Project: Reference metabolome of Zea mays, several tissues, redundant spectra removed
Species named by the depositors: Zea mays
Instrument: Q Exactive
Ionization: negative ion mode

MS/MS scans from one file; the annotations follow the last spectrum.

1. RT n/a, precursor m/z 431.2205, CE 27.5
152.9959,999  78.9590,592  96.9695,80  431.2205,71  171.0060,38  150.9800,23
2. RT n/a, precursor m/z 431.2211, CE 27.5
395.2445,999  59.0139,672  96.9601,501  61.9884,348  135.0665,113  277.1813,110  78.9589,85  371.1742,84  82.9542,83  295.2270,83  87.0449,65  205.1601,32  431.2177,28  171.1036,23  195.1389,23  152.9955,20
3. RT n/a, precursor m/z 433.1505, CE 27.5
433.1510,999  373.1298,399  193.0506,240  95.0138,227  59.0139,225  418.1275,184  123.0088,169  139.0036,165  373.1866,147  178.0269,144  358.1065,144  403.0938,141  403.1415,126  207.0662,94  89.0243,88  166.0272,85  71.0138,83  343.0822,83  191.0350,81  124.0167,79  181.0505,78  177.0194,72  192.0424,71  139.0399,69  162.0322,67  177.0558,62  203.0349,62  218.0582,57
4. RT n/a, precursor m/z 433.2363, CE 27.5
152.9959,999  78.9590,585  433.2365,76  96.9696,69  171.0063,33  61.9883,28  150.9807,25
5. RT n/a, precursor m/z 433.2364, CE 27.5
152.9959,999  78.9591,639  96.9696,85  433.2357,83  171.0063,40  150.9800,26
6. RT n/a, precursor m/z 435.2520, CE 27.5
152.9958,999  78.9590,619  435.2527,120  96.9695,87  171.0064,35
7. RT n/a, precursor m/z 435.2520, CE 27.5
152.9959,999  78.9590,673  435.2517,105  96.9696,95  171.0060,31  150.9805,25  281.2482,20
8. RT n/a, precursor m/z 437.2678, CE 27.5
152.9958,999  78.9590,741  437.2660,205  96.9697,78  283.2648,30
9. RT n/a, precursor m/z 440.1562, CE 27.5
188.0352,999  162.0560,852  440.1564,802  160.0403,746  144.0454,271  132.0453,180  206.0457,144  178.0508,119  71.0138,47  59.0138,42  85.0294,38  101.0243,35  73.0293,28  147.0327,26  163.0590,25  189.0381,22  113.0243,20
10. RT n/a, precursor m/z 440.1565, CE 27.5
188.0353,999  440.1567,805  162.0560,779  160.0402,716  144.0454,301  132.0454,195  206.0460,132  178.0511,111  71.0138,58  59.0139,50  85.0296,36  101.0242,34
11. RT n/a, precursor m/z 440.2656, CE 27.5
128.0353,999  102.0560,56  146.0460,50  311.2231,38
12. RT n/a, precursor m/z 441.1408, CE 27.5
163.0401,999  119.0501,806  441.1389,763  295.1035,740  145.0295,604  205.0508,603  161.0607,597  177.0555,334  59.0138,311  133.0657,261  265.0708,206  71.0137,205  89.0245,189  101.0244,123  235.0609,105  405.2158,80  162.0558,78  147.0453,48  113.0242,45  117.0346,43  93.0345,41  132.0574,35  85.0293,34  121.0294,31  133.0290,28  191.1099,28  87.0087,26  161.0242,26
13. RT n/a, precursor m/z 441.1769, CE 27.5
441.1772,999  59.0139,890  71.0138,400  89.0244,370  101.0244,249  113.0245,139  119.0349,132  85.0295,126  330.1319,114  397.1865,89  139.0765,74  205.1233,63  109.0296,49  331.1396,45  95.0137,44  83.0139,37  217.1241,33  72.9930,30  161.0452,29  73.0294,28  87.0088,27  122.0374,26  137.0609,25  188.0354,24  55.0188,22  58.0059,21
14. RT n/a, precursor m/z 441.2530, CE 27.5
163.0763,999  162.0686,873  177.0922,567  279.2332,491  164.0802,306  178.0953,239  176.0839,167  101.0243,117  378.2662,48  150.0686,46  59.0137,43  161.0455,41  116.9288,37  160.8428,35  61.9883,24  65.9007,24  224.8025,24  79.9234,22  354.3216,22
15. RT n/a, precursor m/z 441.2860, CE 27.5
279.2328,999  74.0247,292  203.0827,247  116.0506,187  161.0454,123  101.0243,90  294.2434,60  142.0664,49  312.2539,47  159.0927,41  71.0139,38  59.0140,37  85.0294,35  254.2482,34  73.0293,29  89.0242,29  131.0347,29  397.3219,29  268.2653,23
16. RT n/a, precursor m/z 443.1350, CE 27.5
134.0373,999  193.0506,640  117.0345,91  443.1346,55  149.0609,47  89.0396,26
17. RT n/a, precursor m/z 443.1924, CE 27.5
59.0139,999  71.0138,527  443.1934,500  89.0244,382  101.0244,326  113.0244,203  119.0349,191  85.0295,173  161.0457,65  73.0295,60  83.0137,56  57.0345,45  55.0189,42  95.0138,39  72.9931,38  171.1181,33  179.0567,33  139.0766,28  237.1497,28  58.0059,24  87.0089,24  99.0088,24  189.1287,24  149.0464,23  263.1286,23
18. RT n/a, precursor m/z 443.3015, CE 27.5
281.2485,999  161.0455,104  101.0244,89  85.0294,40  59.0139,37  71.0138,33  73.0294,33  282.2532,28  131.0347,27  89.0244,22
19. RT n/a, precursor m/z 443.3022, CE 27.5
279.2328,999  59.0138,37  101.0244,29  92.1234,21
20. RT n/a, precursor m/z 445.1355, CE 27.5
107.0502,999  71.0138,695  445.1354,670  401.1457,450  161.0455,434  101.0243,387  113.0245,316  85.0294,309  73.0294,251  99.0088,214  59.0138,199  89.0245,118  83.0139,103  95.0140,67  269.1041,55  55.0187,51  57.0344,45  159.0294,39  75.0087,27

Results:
1 (431.2205): Lipid LPA 18:3 (C21H37O7P, [M-H]-); chains and positions are not fixed. Estimated probability 0.97.
Assigned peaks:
  m/z 431.2205 C21H36O7P- precursor
  m/z 152.9959 C3H6O5P-
  m/z 96.9695 H2O4P-
  m/z 78.9590 O3P-
2 (431.2211): Ion formula C22H36ClO6-; adduct and structure open.
Assigned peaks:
  m/z 431.2177 C22H36ClO6- precursor
  m/z 395.2445 C22H35O6- (loss of HCl)
  m/z 295.2270 C18H31O3-
  m/z 277.1813 C17H25O3-
  m/z 135.0665 C5H11O4-
  m/z 87.0449 C4H7O2-
  m/z 82.9542 ClO3-
  m/z 78.9589 CClO2-
  m/z 59.0139 C2H3O2-
3 (433.1505): Ion formula C22H25O9-; adduct and structure open.
Assigned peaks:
  m/z 433.1510 C22H25O9- precursor
  m/z 418.1275 C21H22O9-•
  m/z 373.1298 C20H21O7- (loss of C2H4O2)
  m/z 358.1065 C19H18O7-•
  m/z 343.0822 C18H15O7- (loss of C4H10O2)
  m/z 218.0582 C12H10O4-•
  m/z 207.0662 C11H11O4-
  m/z 203.0349 C11H7O4-
  m/z 193.0506 C10H9O4-
  m/z 192.0424 C10H8O4-•
  m/z 191.0350 C10H7O4-
  m/z 181.0505 C9H9O4-
  m/z 178.0269 C9H6O4-•
  m/z 177.0558 C10H9O3-
  m/z 177.0194 C9H5O4-
  m/z 166.0272 C8H6O4-•
  m/z 162.0322 C9H6O3-•
  m/z 139.0399 C7H7O3-
  m/z 124.0167 C6H4O3-•
  m/z 95.0138 C5H3O2-
  m/z 89.0243 C3H5O3-
  m/z 71.0138 C3H3O2-
  m/z 59.0139 C2H3O2-
4 (433.2363): Ion C21H38O7P-, likely [M-H]- of C21H39O7P; structure open. Class: Glycerophospholipids.
Assigned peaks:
  m/z 433.2365 C21H38O7P- precursor
  m/z 152.9959 C3H6O5P-
  m/z 96.9696 H2O4P-
  m/z 78.9590 O3P-
5 (433.2364): Ion C21H38O7P-, likely [M-H]- of C21H39O7P; structure open.
Assigned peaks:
  m/z 433.2357 C21H38O7P- precursor
  m/z 171.0063 C3H8O6P-
  m/z 152.9959 C3H6O5P-
  m/z 96.9696 H2O4P-
  m/z 78.9591 O3P-
6 (435.2520): Lipid LPA 18:1 (C21H41O7P, [M-H]-), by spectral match. The chain is known only by its carbons and double bonds. Class: lysophosphatidic acid.
Assigned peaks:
  m/z 435.2527 C21H40O7P- precursor
  m/z 171.0064 C3H8O6P-
  m/z 152.9958 C3H6O5P-
  m/z 96.9695 H2O4P-
  m/z 78.9590 O3P-
7 (435.2520): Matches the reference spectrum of LPA 18:1: C21H41O7P, ion [M-H]-. Class: lysophosphatidic acid.
Assigned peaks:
  m/z 435.2517 C21H40O7P- precursor
  m/z 281.2482 C18H33O2-
  m/z 171.0060 C3H8O6P-
  m/z 152.9959 C3H6O5P-
  m/z 96.9696 H2O4P-
  m/z 78.9590 O3P-
8 (437.2678): C21H43O7P, seen as [M-H]-: LPA 18:0. Branching and the place of the chain on the backbone are not determined. Compound class: lysophosphatidic acid.
Assigned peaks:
  m/z 437.2660 C21H42O7P- precursor
  m/z 283.2648 C18H35O2-
  m/z 152.9958 C3H6O5P-
  m/z 96.9697 H2O4P-
  m/z 78.9590 O3P-
9 (440.1562): Level 4: C20H27NO10 | [M-H]-.
Assigned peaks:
  m/z 440.1564 C20H26NO10- precursor
  m/z 206.0457 C10H8NO4-
  m/z 188.0352 C10H6NO3-
  m/z 178.0508 C9H8NO3-
  m/z 162.0560 C9H8NO2-
  m/z 160.0403 C9H6NO2-
  m/z 144.0454 C9H6NO-
  m/z 132.0453 C8H6NO-
  m/z 71.0138 C3H3O2-
  m/z 59.0138 C2H3O2-
10 (440.1565): Best formula C20H27NO10 as [M-H]-; not identified further.
Assigned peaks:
  m/z 440.1567 C20H26NO10- precursor
  m/z 206.0460 C10H8NO4-
  m/z 188.0353 C10H6NO3-
  m/z 178.0511 C9H8NO3-
  m/z 162.0560 C9H8NO2-
  m/z 160.0402 C9H6NO2-
  m/z 144.0454 C9H6NO-
  m/z 132.0454 C8H6NO-
  m/z 71.0138 C3H3O2-
  m/z 59.0139 C2H3O2-
11 (440.2656): Tentative composition C23H38NO7-. Class: Carboxylic acids and derivatives. Estimated probability 0.76.
Assigned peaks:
  m/z 146.0460 C5H8NO4-
  m/z 128.0353 C5H6NO3-
  m/z 102.0560 C4H8NO2-
12 (441.1408): Ion C20H25O11-, likely [M-H]- of C20H26O11; structure open. Estimated probability 0.98.
Assigned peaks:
  m/z 441.1389 C20H25O11- precursor
  m/z 295.1035 C11H19O9-
  m/z 265.0708 C13H13O6-
  m/z 235.0609 C12H11O5-
  m/z 205.0508 C11H9O4-
  m/z 177.0555 C10H9O3-
  m/z 163.0401 C9H7O3-
  m/z 161.0607 C10H9O2-
  m/z 147.0453 C9H7O2-
  m/z 145.0295 C9H5O2-
  m/z 133.0657 C9H9O-
  m/z 119.0501 C8H7O-
  m/z 117.0346 C8H5O-
  m/z 113.0242 C5H5O3-
  m/z 101.0244 C4H5O3-
  m/z 93.0345 C6H5O-
  m/z 89.0245 C3H5O3-
  m/z 71.0137 C3H3O2-
  m/z 59.0138 C2H3O2-
13 (441.1769): Ion C21H29O10-, likely [M-H]- of C21H30O10; structure open. Class: Prenol lipids.
Assigned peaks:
  m/z 441.1772 C21H29O10- precursor
  m/z 397.1865 C20H29O8- (loss of CO2)
  m/z 331.1396 C15H23O8-
  m/z 330.1319 C15H22O8-•
  m/z 205.1233 C13H17O2-
  m/z 139.0765 C8H11O2-
  m/z 119.0349 C4H7O4-
  m/z 113.0245 C5H5O3-
  m/z 109.0296 C6H5O2-
  m/z 101.0244 C4H5O3-
  m/z 95.0137 C5H3O2-
  m/z 89.0244 C3H5O3-
  m/z 85.0295 C4H5O2-
  m/z 83.0139 C4H3O2-
  m/z 71.0138 C3H3O2-
  m/z 59.0139 C2H3O2-
Structure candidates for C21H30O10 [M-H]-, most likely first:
  CC(C=CC1(O)C(C)=CC(=O)CC1(C)COC1OC(CO)C(O)C(O)C1O)=CC(=O)O 0.47
  CC(C=CC1(O)C(COC2OC(CO)C(O)C(O)C2O)=CC(=O)CC1(C)C)=CC(=O)O 0.11
  something else 0.42
14 (441.2530): No annotation.
15 (441.2860): Ion C24H41O7-, likely [M-H]- of C24H42O7; structure open.
Assigned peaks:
  m/z 279.2328 C18H31O2-
  m/z 161.0454 C6H9O5-
  m/z 101.0243 C4H5O3-
16 (443.1350): C23H24O9, [M-H]-: Diferuloyl glycerol or an isomer (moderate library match). Oc1ccc(C=CC(=O)OCC(O)COC(=O)C=Cc2ccc(O)c(OC)c2)cc1OC.
Assigned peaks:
  m/z 443.1346 C23H23O9- precursor
  m/z 193.0506 C10H9O4-
  m/z 149.0609 C9H9O2-
  m/z 134.0373 C8H6O2-•
  m/z 117.0345 C8H5O-
  m/z 89.0396 C7H5-
17 (443.1924): Ion C21H31O10-, likely [M-H]- of C21H32O10; structure open. Estimated probability 0.98.
Assigned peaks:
  m/z 443.1934 C21H31O10- precursor
  m/z 161.0457 C6H9O5-
  m/z 119.0349 C4H7O4-
  m/z 113.0244 C5H5O3-
  m/z 101.0244 C4H5O3-
  m/z 89.0244 C3H5O3-
  m/z 85.0295 C4H5O2-
  m/z 83.0137 C4H3O2-
  m/z 73.0295 C3H5O2-
  m/z 71.0138 C3H3O2-
  m/z 59.0139 C2H3O2-
  m/z 57.0345 C3H5O-
  m/z 55.0189 C3H3O-
Structure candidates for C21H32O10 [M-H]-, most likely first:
  dihydrophaseic acid 4-O-glucoside, CC(C=CC1(O)C2(C)COC1(C)CC(OC1OC(CO)C(O)C(O)C1O)C2)=CC(=O)O 0.16
  something else 0.84
18 (443.3015): Ion formula C24H43O7-; adduct and structure open. Estimated probability 1.00.
Assigned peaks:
  m/z 281.2485 C18H33O2-
  m/z 161.0455 C6H9O5-
  m/z 101.0244 C4H5O3-
  m/z 85.0294 C4H5O2-
19 (443.3022): Ion C24H43O7-, likely [M-H]- of C24H44O7; structure open. Class: Fatty Acyls.
Assigned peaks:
  m/z 279.2328 C18H31O2-
20 (445.1355): Ion C19H25O12-, likely [M-H]- of C19H26O12; structure open. Class: Organooxygen compounds. Estimated probability 0.97.
Assigned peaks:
  m/z 445.1354 C19H25O12- precursor
  m/z 401.1457 C18H25O10- (loss of CO2)
  m/z 161.0455 C6H9O5-
  m/z 113.0245 C5H5O3-
  m/z 107.0502 C7H7O-
  m/z 101.0243 C4H5O3-
  m/z 99.0088 C4H3O3-
  m/z 95.0140 C5H3O2-
  m/z 89.0245 C3H5O3-
  m/z 85.0294 C4H5O2-
  m/z 83.0139 C4H3O2-
  m/z 73.0294 C3H5O2-
  m/z 71.0138 C3H3O2-
  m/z 59.0138 C2H3O2-
  m/z 57.0344 C3H5O-
  m/z 55.0187 C3H3O-
